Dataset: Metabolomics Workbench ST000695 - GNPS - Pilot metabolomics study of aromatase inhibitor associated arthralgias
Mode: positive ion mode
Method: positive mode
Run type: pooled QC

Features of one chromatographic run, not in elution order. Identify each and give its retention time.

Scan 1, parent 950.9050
# major, over 25%
677.6412 [C44H85O4+] / 950.9039 [C60H120NO6+ precursor]
# minor, up to 25%
537.4832 / 551.5029 [C35H67O4+] / 565.5162 / 579.5333 [C37H71O4+] / 649.6107 [C42H81O4+] / 651.6080 / 663.6274 [C43H83O4+] / 691.6546
ID: Lipid: TG 57:0 (C60H116O6, [M+NH4]+). RT = 11.8 min

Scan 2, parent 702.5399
# major, over 25%
339.2890 [C21H39O3+] / 702.5388 [C39H77NO7P+ precursor]
# minor, up to 25%
266.2814 / 311.2584 [C19H35O3+] / 313.2749 [C19H37O3+] / 364.2604 [C18H39NO4P+] / 390.2777 [C20H41NO4P+] / 392.2899 / 462.2968 / 561.5235
ID: Level 3: C39H76NO7P | [M+H]+ | PE O-34:2 or isomer. Only the total of carbons and double bonds is known. Compound class: ether phosphatidylethanolamine. RT = 7.3 min

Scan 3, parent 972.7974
# major, over 25%
972.7983 [C63H106NO6+ precursor]
# minor, up to 25%
576.5022 [C36H66NO4+] / 600.5040 [C38H66NO4+] / 623.5014 [C41H67O4+] / 625.5175 [C41H69O4+] / 627.5332 [C41H71O4+] / 649.5184 [C43H69O4+] / 651.5325 [C43H71O4+] / 699.5317 [C47H71O4+] / 955.7713 [C63H103O6+]
ID: Composition C63H106NO6+; not identified further. Likely class: Glycerolipids. (p = 0.99). RT = 10.3 min

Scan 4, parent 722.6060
# major, over 25%
369.3531 [C27H45+] / 722.6038 [C47H80NO4+ precursor]
# minor, up to 25%
161.1321 / 215.1784 / 243.2105 / 301.2166 [C20H29O2+] / 319.2296 [C20H31O3+] / 605.6048 / 687.5714 [C47H75O3+] / 705.4861
ID: Lipid CE 20:4;O2 (C47H76O4, [M+NH4]+); chains and positions are not fixed. (p = 0.92). RT = 8.6 min

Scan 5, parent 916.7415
# major, over 25%
916.7445 [C59H98NO6+ precursor]
# minor, up to 25%
595.4716 [C39H63O4+] / 597.4860 [C39H65O4+] / 601.5153 / 603.5352 [C39H71O4+] / 617.5123 [C39H69O5+] / 619.5245 / 621.4868 [C41H65O4+] / 899.7072 / 899.7584
ID: Composition C59H98NO6+; not identified further. Likely class: Glycerolipids. (p = 0.97). RT = 9.7 min

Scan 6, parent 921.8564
# major, over 25%
921.8612 [C57H113N2O6+ precursor]
# minor, up to 25%
592.5360 [C37H70NO4+] / 606.5532 / 619.5609 [C35H75N2O6+] / 620.5657 [C39H74NO4+] / 621.5737 / 622.5815 [C39H76NO4+] / 634.5765 [C40H76NO4+] / 647.5948 / 648.5980 [C41H78NO4+]
ID: Tentative composition C57H113N2O6+. This ion alone may not settle the call. (p = 0.89). RT = 11.1 min

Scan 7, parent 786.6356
# major, over 25%
184.0728 [C5H15NO4P+] / 185.0760
# minor, up to 25%
124.9999 [C2H6O4P+] / 186.0777 / 772.5804 / 784.0613 / 784.5859
ID: Precursor ion composition C45H89NO7P+; no structure assigned. RT = 6.6 min

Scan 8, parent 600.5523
# major, over 25%
565.5173 [C36H69O4+]
# minor, up to 25%
101.0613 / 175.1346 / 313.2744 [C19H37O3+] / 327.2894 [C20H39O3+] / 341.3108 / 369.3534 / 383.3087 / 583.4247 / 600.5586 [C36H74NO5+ precursor]
ID: Lipid: DG 16:0_17:0 (C36H70O5, [M+NH4]+). RT = 8.1 min

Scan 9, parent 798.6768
# major, over 25%
618.6155 [C45H78+•] / 780.6691 [C47H90NO7+] / 798.6737
# minor, up to 25%
250.2536 / 264.2686 [C18H34N+] / 600.6054 [C41H78NO+] / 602.6196 / 636.6293 [C41H82NO3+]
ID: Formula only (level 4): C47H91NO8, [M+H]+. RT = 8.2 min

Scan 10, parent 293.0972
# major, over 25%
132.0654 [C5H10NO3+] / 160.0607 [C6H10NO4+ (*CCN(CC(=O)O)CC(=O)O)] / 293.0993 [C10H17N2O8+ precursor]
# minor, up to 25%
56.0520 / 74.0627 / 86.0613 [C4H8NO+] / 88.0404 [C3H6NO2+] / 102.0555 [C4H8NO2+] / 114.0555 [C5H8NO2+] / 247.0954
ID: [M+H]+, C10H16N2O8, O=C(O)CN(CCN(CC(=O)O)CC(=O)O)CC(=O)O, EDTA [level 2]. Compound class: Organic acids and derivatives > Carboxylic acids and derivatives. RT = 0.3 min

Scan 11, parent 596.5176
# major, over 25%
561.4857 [C36H65O4+]
# minor, up to 25%
297.2391 / 299.2578 [C18H35O3+] / 311.2563 / 325.2732 / 337.2729 [C21H37O3+] / 339.2881 [C21H39O3+] / 579.4879 / 596.5239 [C36H70NO5+ precursor]
ID: Tentative composition C36H70NO5+. RT = 7.5 min

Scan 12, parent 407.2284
# major, over 25%
136.9726 [C3H5O2S2+] / 164.9679 [C4H5O3S2+] / 182.9781 [C4H7O4S2+] / 295.1025 [C12H23O4S2+] / 407.2300 [C20H39O4S2+ precursor]
# minor, up to 25%
108.9784 [C2H5OS2+] / 195.0363 / 354.2614 / 362.2540 / 389.3484
ID: Ion C20H39O4S2+, likely [M+H]+ of C20H38O4S2; structure open. (p = 0.92). RT = 4.1 min.
Possible structures for C20H38O4S2 [M+H]+ (probability): CCCCC(CC)COC(=O)CSSCC(=O)OCC(CC)CCCC, p=0.36; CCCCC(C)CCOC(=O)CSSCC(=O)OCCC(C)CCCC, p=0.05; CC(C)CCC(C)COC(=O)CSSCC(=O)OCC(C)CCC(C)C, p=0.05; octyl 2-[(2-octoxy-2-oxoethyl)disulfanyl]acetate, CCCCCCCCOC(=O)CSSCC(=O)OCCCCCCCC, p=0.04; CCCC(C)C(C)COC(=O)CSSCC(=O)OCC(C)C(C)CCC, p=0.04; none of these, p=0.46

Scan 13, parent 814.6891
# major, over 25%
814.6884 [C51H92NO6+ precursor]
# minor, up to 25%
493.4238 [C31H57O4+] / 517.4246 [C33H57O4+] / 519.4410 [C33H59O4+] / 521.4563 [C33H61O4+] / 543.4380 / 569.4546 [C37H61O4+] / 597.4850 [C39H65O4+] / 599.5010 [C39H67O4+] / 797.6593
ID: Composition C51H92NO6+; not identified further. Likely class: Glycerolipids. (p = 0.97). RT = 9.6 min

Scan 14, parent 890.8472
# major, over 25%
591.5697 [C39H75O3+] / 593.5850 [C39H77O3+] / 617.5872 [C41H77O3+] / 890.8476 [C57H112NO5+ precursor]
# minor, up to 25%
575.4971 / 589.5582 [C39H73O3+] / 603.5319 / 619.6007 [C41H79O3+] / 645.6086 / 873.8392
ID: Best formula C57H108O5 as [M+NH4]+; not identified further. RT = 11.3 min

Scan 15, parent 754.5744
# major, over 25%
363.2885 [C23H39O3+] / 754.5684 [C43H81NO7P+ precursor]
# minor, up to 25%
294.3144 [C20H40N+] / 307.2957 / 337.2759 / 369.3524 / 392.2905 [C24H40O4+•] / 486.2941 / 613.5524 / 736.5654
ID: C43H80NO7P, [M+H]+: PE O-38:4 or an isomer (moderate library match). Compound class: ether phosphatidylethanolamine. RT = 7.6 min

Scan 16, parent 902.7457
# major, over 25%
575.5037 [C37H67O4+] / 605.4777 [C37H65O6+] / 629.4762 [C39H65O6+] / 902.7393 [C55H100NO8+ precursor]
# minor, up to 25%
293.2117 [C18H29O3+] / 603.4642 [C37H63O6+] / 631.4923 [C39H67O6+] / 843.6287 / 867.7016 / 885.7137
ID: Level 4: C55H100NO8+. RT = 8.8 min

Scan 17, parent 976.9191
# major, over 25%
976.9186 [C62H122NO6+ precursor]
# minor, up to 25%
563.5029 [C36H67O4+] / 577.5153 / 591.5313 / 605.5449 / 675.6224 [C43H81NO4+•] / 677.6412 [C44H85O4+] / 689.6332 [C44H83NO4+•] / 703.6546 [C45H85NO4+•] / 705.6721
ID: The ion is best explained as C62H122NO6+. RT = 11.8 min

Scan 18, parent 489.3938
# major, over 25%
429.3717 [C29H49O2+] / 489.3928 [C31H53O4+ precursor]
# minor, up to 25%
131.0860 [C10H11+] / 137.0952 / 149.0963 [C10H13O+] / 165.0913 [C10H13O2+] / 177.0918 [C11H13O2+] / 195.0364 / 237.0822 / 373.3099
ID: Composition C31H53O4+; not identified further. (p = 0.98). RT = 5.8 min

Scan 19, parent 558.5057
# major, over 25%
523.4709 [C33H63O4+]
# minor, up to 25%
285.2424 [C17H33O3+] / 313.2733 [C19H37O3+] / 341.3039 / 541.4836 / 558.5096 [C33H68NO5+ precursor]
ID: Tentative composition C33H68NO5+. RT = 7.5 min

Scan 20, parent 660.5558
# major, over 25%
339.2892 / 625.5147 / 643.5287 [C39H72NaO5+] / 660.5512 [C39H75NNaO5+ precursor]
# minor, up to 25%
203.1796 [C15H23+] / 269.2285 [C20H29+] / 287.2369 / 313.2777 / 337.2707 [C19H38NaO3+] / 361.2749
ID: C39H75NNaO5+ fits the precursor and fragments; [M+Na]+ of C39H75NO5. Structure not assigned. RT = 7.8 min

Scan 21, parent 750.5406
# major, over 25%
387.2894 [C25H39O3+] / 609.5231 / 750.5417 [C43H77NO7P+ precursor]
# minor, up to 25%
279.2672 / 361.2735 [C23H37O3+] / 364.2612 [C18H39NO4P+] / 390.2759 [C20H41NO4P+] / 484.2807 [C25H43NO6P+] / 510.2987 [C27H45NO6P+] / 732.5306 [C43H75NO6P+]
ID: Ion C43H77NO7P+, likely [M+H]+ of C43H76NO7P; structure open. Likely class: Glycerophospholipids. (p = 0.99). RT = 6.8 min

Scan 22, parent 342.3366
# major, over 25%
325.3087 [C21H41O2+]
# minor, up to 25%
83.0823 / 171.1317 / 195.1761 / 209.1940 / 213.1858 [C13H25O2+] / 221.0450 / 237.2201 / 307.2572 / 307.2978
ID: Composition C21H44NO2+; not identified further. (p = 0.97). RT = 4.1 min

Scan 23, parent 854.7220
# major, over 25%
854.7206 [C54H96NO6+ precursor]
# minor, up to 25%
533.4520 / 547.4707 [C35H63O4+] / 557.4550 [C36H61O4+] / 559.4697 [C36H63O4+] / 561.4845 / 595.4709 [C39H63O4+] / 597.4856 [C39H65O4+] / 599.5010 [C39H67O4+] / 837.6968 [C54H93O6+]
ID: Lipid: TG 51:6 (C54H92O6, [M+NH4]+). RT = 9.8 min

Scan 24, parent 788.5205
# major, over 25%
184.0740 [C5H15NO4P+] / 603.5362 [C39H71O4+] / 647.5035 / 730.5935
# minor, up to 25%
185.0766 / 728.5134 / 729.5105 / 729.5909 / 770.5966 / 783.5830
ID: The ion is best explained as C45H75NO8P+. RT = 6.1 min

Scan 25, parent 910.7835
# major, over 25%
910.7838 [C58H104NO6+ precursor]
# minor, up to 25%
563.5024 [C36H67O4+] / 565.5168 [C36H69O4+] / 589.5195 [C38H69O4+] / 591.5366 [C38H71O4+] / 623.5014 [C41H67O4+] / 630.6180 [C42H80NO2+] / 828.7147 [C52H94NO6+] / 892.8482 / 893.7556 [C58H101O6+]
ID: Composition C58H104NO6+; not identified further. Likely class: Glycerolipids. (p = 0.99). RT = 10.4 min

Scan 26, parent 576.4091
# major, over 25%
559.3852 [C29H52N4NaO5+] / 576.4067 [C29H55N5NaO5+ precursor]
# minor, up to 25%
133.0889 / 177.1118 / 233.1941 / 277.2159 / 447.2566 [C21H36N4NaO5+] / 496.4263 [C27H54N5O3+] / 518.3267 / 574.5637
ID: Level 4: C29H55N5O5 | [M+Na]+. RT = 1.2 min

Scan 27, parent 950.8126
# major, over 25%
950.8141 [C61H108NO6+ precursor]
# minor, up to 25%
575.5020 [C37H67O4+] / 601.5165 [C39H69O4+] / 603.5315 / 629.5456 / 649.5149 / 651.5329 [C43H71O4+] / 653.5476 [C43H73O4+] / 677.5478 [C45H73O4+] / 933.7831
ID: Composition C61H108NO6+; not identified further. Likely class: Glycerolipids. (p = 1.00). RT = 10.4 min

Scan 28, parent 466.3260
# major, over 25%
294.3164 [C20H40N+] / 466.3283 [C23H49NO6P+ precursor]
# minor, up to 25%
89.0628 / 239.1505 / 312.3254 [C20H42NO+] / 392.2931 / 423.2883 / 431.3459 / 448.3154 / 449.3781
ID: C23H48NO6P, [M+H]+: LPE O-18:1 or an isomer (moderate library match). The chain is known only by its carbons and double bonds. Class: ether lysophosphatidylethanolamine. RT = 3.0 min

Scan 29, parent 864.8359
# major, over 25%
565.5535 [C37H73O3+] / 591.5687 [C39H75O3+] / 864.8315 [C55H110NO5+ precursor]
# minor, up to 25%
563.5378 [C37H71O3+] / 577.5177 / 579.5320 / 593.5863 [C39H77O3+] / 605.5486 / 619.6014 / 847.8041
ID: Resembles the [M+NH4]+ spectrum of TG O-50:1 (m/z 836.8066); the precursor differs by +C2H4. 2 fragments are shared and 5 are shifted. So [M+NH4]+ of C55H106O5. Reads as C2H4 more (chain two carbons longer, or two methyls). The link is tentative. RT = 11.3 min

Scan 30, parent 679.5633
# major, over 25%
369.3524 [C27H45+] / 679.5611 [C45H75O4+ precursor]
# minor, up to 25%
59.0637 / 147.1161 / 161.1312 / 293.2108 [C18H29O3+] / 311.2216 [C18H31O4+] / 623.3716 / 644.5486 / 644.5789
ID: Composition C45H75O4+; not identified further. Likely class: Steroids and steroid derivatives. (p = 0.98). RT = 8.8 min
